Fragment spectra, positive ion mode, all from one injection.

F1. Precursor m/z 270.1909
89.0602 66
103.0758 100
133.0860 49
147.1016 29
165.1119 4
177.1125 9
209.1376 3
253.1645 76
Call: 2,5,8,11,14-Pentaoxahexadecan-16-ol, COCCOCCOCCOCCOCCO; C11H24O6, [M+NH4]+. No standard was run. Likely class: Organooxygen compounds. Estimated probability 0.95. Retention time: 186 s.
Assigned peaks: 89.0602 C4H9O2+ (loss of C7H19NO4) | 103.0758 C5H11O2+ (loss of C6H17NO4) | 133.0860 C6H13O3+ (loss of C5H15NO3) | 147.1016 C7H15O3+ (loss of C4H13NO3) | 177.1125 C8H17O4+ (loss of C3H11NO2) | 253.1645 C11H25O6+ (loss of NH3)
Chance of each structure for C11H24O6 [M+NH4]+: 2,5,8,11,14-Pentaoxahexadecan-16-ol, COCCOCCOCCOCCOCCO 95% | other 5%

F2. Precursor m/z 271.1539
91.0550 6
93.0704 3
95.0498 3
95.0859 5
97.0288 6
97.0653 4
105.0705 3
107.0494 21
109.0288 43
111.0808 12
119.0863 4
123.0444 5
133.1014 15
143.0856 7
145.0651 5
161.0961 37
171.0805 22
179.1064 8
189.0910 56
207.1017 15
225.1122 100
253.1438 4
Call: Ion C14H23O5+, likely [M+H]+ of C14H22O5; structure open. Estimated probability 0.97. Retention time: 198 s.
Assigned peaks: 91.0550 C7H7+ (loss of C7H16O5) | 95.0859 C7H11+ (loss of C7H12O5) | 97.0288 C5H5O2+ (loss of C9H18O3) | 107.0494 C7H7O+ (loss of C7H16O4) | 109.0288 C6H5O2+ (loss of C8H18O3) | 111.0808 C7H11O+ (loss of C7H12O4) | 119.0863 C9H11+ (loss of C5H12O5) | 123.0444 C7H7O2+ (loss of C7H16O3) | 133.1014 C10H13+ (loss of C4H10O5) | 143.0856 C11H11+ (loss of C3H12O5) | 145.0651 C10H9O+ (loss of C4H14O4) | 161.0961 C11H13O+ (loss of C3H10O4) | 171.0805 C12H11O+ (loss of C2H12O4) | 179.1064 C11H15O2+ (loss of C3H8O3) | 189.0910 C12H13O2+ (loss of C2H10O3) | 207.1017 C12H15O3+ (loss of C2H8O2) | 225.1122 C12H17O4+ (loss of C2H6O)

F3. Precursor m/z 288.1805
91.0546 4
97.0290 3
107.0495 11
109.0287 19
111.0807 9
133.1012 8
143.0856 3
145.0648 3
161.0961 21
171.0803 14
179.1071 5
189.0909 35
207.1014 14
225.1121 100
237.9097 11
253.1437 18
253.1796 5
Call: Ion C14H26NO5+, likely [M+NH4]+ of C14H22O5; structure open. Estimated probability 0.95. Retention time: 200 s.
Assigned peaks: 107.0495 C7H7O+ (loss of C7H19NO4) | 109.0287 C6H5O2+ (loss of C8H21NO3) | 111.0807 C7H11O+ (loss of C7H15NO4) | 133.1012 C10H13+ (loss of C4H13NO5) | 161.0961 C11H13O+ (loss of C3H13NO4) | 171.0803 C12H11O+ (loss of C2H15NO4) | 179.1071 C11H15O2+ (loss of C3H11NO3) | 189.0909 C12H13O2+ (loss of C2H13NO3) | 207.1014 C12H15O3+ (loss of C2H11NO2) | 225.1121 C12H17O4+ (loss of C2H9NO) | 253.1437 C14H21O4+ (loss of H2O + NH3)

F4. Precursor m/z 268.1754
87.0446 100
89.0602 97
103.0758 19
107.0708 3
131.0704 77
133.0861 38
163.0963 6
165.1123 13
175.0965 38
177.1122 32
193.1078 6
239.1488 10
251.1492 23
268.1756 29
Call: Ion C11H26NO6+, likely [M+NH4]+ of C11H22O6; structure open. Estimated probability 0.95. Retention time: 201 s.
Assigned peaks: 87.0446 C4H7O2+ (loss of C7H19NO4) | 89.0602 C4H9O2+ (loss of C7H17NO4) | 103.0758 C5H11O2+ (loss of C6H15NO4) | 131.0704 C6H11O3+ (loss of C5H15NO3) | 133.0861 C6H13O3+ (loss of C5H13NO3) | 163.0963 C7H15O4+ (loss of C4H11NO2) | 165.1123 C7H17O4+ (loss of C4H9NO2) | 175.0965 C8H15O4+ (loss of C3H11NO2) | 177.1122 C8H17O4+ (loss of C3H9NO2) | 193.1078 C8H17O5+ (loss of C3H9NO) | 239.1488 C10H23O6+ (loss of CH3N) | 251.1492 C11H23O6+ (loss of NH3) | 268.1756 precursor
Chance of each structure for C11H22O6 [M+NH4]+: COCCOCCOCCOCCOCC=O 22% | methyl 3-[2-[2-(2-methoxyethoxy)ethoxy]ethoxy]propanoate, COCCOCCOCCOCCC(=O)OC 14% | other 64%

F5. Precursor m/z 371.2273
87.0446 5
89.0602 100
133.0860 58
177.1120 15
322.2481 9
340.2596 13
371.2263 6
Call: Octaethylene glycol, OCCOCCOCCOCCOCCOCCOCCOCCO; C16H34O9, [M+H]+. No standard was run. Likely class: Organooxygen compounds. Estimated probability 0.91. Retention time: 206 s.
Assigned peaks: 87.0446 C4H7O2+ | 89.0602 C4H9O2+ | 133.0860 C6H13O3+ | 177.1120 C8H17O4+ (loss of C8H18O5) | 371.2263 precursor
Chance of each structure for C16H34O9 [M+H]+: Octaethylene glycol, OCCOCCOCCOCCOCCOCCOCCOCCO 91% | other 9%

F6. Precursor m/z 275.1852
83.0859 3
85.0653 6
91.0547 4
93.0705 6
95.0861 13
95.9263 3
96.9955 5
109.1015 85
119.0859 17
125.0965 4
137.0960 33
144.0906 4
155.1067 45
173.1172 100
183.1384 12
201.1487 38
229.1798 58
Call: Ion C14H27O5+, likely [M+H]+ of C14H26O5; structure open. Likely class: Fatty Acyls. Estimated probability 0.97. Retention time: 209 s.
Assigned peaks: 85.0653 C5H9O+ (loss of C9H18O4) | 91.0547 C7H7+ (loss of C7H20O5) | 93.0705 C7H9+ (loss of C7H18O5) | 95.0861 C7H11+ (loss of C7H16O5) | 109.1015 C8H13+ (loss of C6H14O5) | 119.0859 C9H11+ (loss of C5H16O5) | 137.0960 C9H13O+ (loss of C5H14O4) | 155.1067 C9H15O2+ (loss of C5H12O3) | 173.1172 C9H17O3+ (loss of C5H10O2) | 183.1384 C11H19O2+ (loss of C3H8O3) | 201.1487 C11H21O3+ (loss of C3H6O2) | 229.1798 C13H25O3+ (loss of CH2O2)
Chance of each structure for C14H26O5 [M+H]+: diethyl 2-hydroxydecanedioate, CCOC(=O)CCCCCCCC(O)C(=O)OCC 21% | other 79%

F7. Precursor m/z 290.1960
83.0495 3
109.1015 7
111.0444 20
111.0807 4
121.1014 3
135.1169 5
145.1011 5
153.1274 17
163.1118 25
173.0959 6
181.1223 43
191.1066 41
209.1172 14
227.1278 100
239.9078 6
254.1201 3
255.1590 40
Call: Level 3: related to the [M+NH4]+ ion of 4-Oxododecanedioic acid, O=C(O)CCCCCCCC(=O)CCC(=O)O, with +C2H4 (+28.0313 Da). So [M+NH4]+ of C14H24O5. Treat the relationship as a lead only. Retention time: 210 s.
Assigned peaks: 83.0495 C5H7O+ | 109.1015 C8H13+ (loss of C6H15NO5) | 111.0444 C6H7O2+ (loss of C8H21NO3) | 111.0807 C7H11O+ (loss of C7H17NO4) | 121.1014 C9H13+ (loss of C5H15NO5) | 135.1169 C10H15+ (loss of C4H13NO5) | 145.1011 C11H13+ (loss of C3H15NO5) | 153.1274 C10H17O+ (loss of C4H11NO4) | 163.1118 C11H15O+ (loss of C3H13NO4) | 173.0959 C12H13O+ (loss of C2H15NO4) | 181.1223 C11H17O2+ (loss of C3H11NO3) | 191.1066 C12H15O2+ (loss of C2H13NO3) | 209.1172 C12H17O3+ (loss of C2H11NO2) | 227.1278 C12H19O4+ (loss of C2H9NO) | 255.1590 C14H23O4+ (loss of H2O + NH3)

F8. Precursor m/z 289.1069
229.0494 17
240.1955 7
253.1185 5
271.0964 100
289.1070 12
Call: Formula only (level 4): C16H16O5, [M+H]+. Retention time: 213 s.
Assigned peaks: 229.0494 C13H9O4+ (loss of C3H8O) | 271.0964 C16H15O4+ (loss of H2O) | 289.1070 precursor

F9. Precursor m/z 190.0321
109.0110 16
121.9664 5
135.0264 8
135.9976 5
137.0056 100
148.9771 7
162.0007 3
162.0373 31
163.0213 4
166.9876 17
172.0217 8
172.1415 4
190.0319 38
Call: Ion formula C10H8NOS+; adduct and structure open. Estimated probability 0.99. Retention time: 213 s.
Assigned peaks: 109.0110 C6H5S+ (loss of C4H3NO) | 135.0264 C8H7S+ (loss of C2HNO) | 137.0056 C7H5OS+ (loss of C3H3N) | 162.0373 C9H8NS+ (loss of CO) | 163.0213 C9H7OS+ (loss of HCN) | 172.0217 C10H6NS+ (loss of H2O) | 190.0319 precursor

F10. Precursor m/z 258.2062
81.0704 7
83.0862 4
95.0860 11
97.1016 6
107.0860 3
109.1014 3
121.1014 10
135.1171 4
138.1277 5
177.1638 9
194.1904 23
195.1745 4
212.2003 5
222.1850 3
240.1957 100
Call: Ion C14H28NO3+, likely [M+H]+ of C14H27NO3; structure open. Likely class: Fatty Acyls. Estimated probability 1.00. Retention time: 214 s.
Assigned peaks: 81.0704 C6H9+ (loss of C8H19NO3) | 83.0862 C6H11+ (loss of C8H17NO3) | 95.0860 C7H11+ (loss of C7H17NO3) | 97.1016 C7H13+ (loss of C7H15NO3) | 121.1014 C9H13+ (loss of C5H15NO3) | 135.1171 C10H15+ (loss of C4H13NO3) | 138.1277 C9H16N+ (loss of C5H12O3) | 177.1638 C13H21+ (loss of CH7NO3) | 194.1904 C13H24N+ (loss of CH2O2 + H2O) | 195.1745 C13H23O+ (loss of CH5NO2) | 240.1957 C14H26NO2+ (loss of H2O)
Chance of each structure for C14H27NO3 [M+H]+: 14-amino-14-oxotetradecanoic acid, NC(=O)CCCCCCCCCCCCC(=O)O (in silico) 12% | 14-amino-7-oxotetradecanoic acid, NCCCCCCCC(=O)CCCCCC(=O)O 6% | other 82%

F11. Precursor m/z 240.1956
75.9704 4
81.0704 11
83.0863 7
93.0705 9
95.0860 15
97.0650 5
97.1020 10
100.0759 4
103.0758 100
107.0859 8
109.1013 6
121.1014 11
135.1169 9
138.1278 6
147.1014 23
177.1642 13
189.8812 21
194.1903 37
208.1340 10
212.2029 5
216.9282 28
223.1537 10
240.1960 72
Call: Ion formula C14H26NO2+; adduct and structure open. Estimated probability 0.93. Retention time: 214 s.
Assigned peaks: 81.0704 C6H9+ (loss of C8H17NO2) | 83.0863 C6H11+ (loss of C8H15NO2) | 93.0705 C7H9+ (loss of C7H17NO2) | 95.0860 C7H11+ (loss of C7H15NO2) | 97.0650 C6H9O+ (loss of C8H17NO) | 97.1020 C7H13+ (loss of C7H13NO2) | 100.0759 C5H10NO+ (loss of C9H16O) | 103.0758 C5H11O2+ (loss of C9H15N) | 107.0859 C8H11+ (loss of C6H15NO2) | 109.1013 C8H13+ (loss of C6H13NO2) | 121.1014 C9H13+ (loss of C5H13NO2) | 135.1169 C10H15+ (loss of C4H11NO2) | 138.1278 C9H16N+ (loss of C5H10O2) | 177.1642 C13H21+ (loss of CH5NO2) | 194.1903 C13H24N+ (loss of CH2O2) | 240.1960 precursor

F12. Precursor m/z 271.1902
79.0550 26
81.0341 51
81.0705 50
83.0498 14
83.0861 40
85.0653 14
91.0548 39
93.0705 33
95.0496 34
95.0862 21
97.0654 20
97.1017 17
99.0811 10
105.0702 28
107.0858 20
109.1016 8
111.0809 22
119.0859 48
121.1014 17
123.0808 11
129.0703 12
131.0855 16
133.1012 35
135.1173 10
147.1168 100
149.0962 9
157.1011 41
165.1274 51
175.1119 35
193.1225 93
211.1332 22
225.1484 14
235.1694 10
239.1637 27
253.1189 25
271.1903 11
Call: Ion C15H27O4+, likely [M+H]+ of C15H26O4; structure open. Estimated probability 0.85. Retention time: 218 s.
Assigned peaks: 79.0550 C6H7+ (loss of C9H20O4) | 81.0341 C5H5O+ (loss of C10H22O3) | 81.0705 C6H9+ (loss of C9H18O4) | 83.0498 C5H7O+ (loss of C10H20O3) | 83.0861 C6H11+ (loss of C9H16O4) | 85.0653 C5H9O+ (loss of C10H18O3) | 91.0548 C7H7+ (loss of C8H20O4) | 93.0705 C7H9+ (loss of C8H18O4) | 95.0496 C6H7O+ (loss of C9H20O3) | 95.0862 C7H11+ (loss of C8H16O4) | 97.0654 C6H9O+ (loss of C9H18O3) | 97.1017 C7H13+ (loss of C8H14O4) | 99.0811 C6H11O+ (loss of C9H16O3) | 105.0702 C8H9+ (loss of C7H18O4) | 107.0858 C8H11+ (loss of C7H16O4) | 109.1016 C8H13+ (loss of C7H14O4) | 111.0809 C7H11O+ (loss of C8H16O3) | 119.0859 C9H11+ (loss of C6H16O4) | 121.1014 C9H13+ (loss of C6H14O4) | 123.0808 C8H11O+ (loss of C7H16O3) | 129.0703 C10H9+ (loss of C5H18O4) | 131.0855 C10H11+ (loss of C5H16O4) | 133.1012 C10H13+ (loss of C5H14O4) | 135.1173 C10H15+ (loss of C5H12O4) | 147.1168 C11H15+ (loss of C4H12O4) | 149.0962 C10H13O+ (loss of C5H14O3) | 157.1011 C12H13+ (loss of C3H14O4) | 165.1274 C11H17O+ (loss of C4H10O3) | 175.1119 C12H15O+ (loss of C3H12O3) | 193.1225 C12H17O2+ (loss of C3H10O2) | 211.1332 C12H19O3+ (loss of C3H8O) | 225.1484 C13H21O3+ (loss of C2H6O) | 235.1694 C15H23O2+ (loss of 2 H2O) | 271.1903 precursor

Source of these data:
Mass spectrometer: Q Exactive
Method: basic mobile phase
Run type: blank
Study: 2D-DOM I
Keywords: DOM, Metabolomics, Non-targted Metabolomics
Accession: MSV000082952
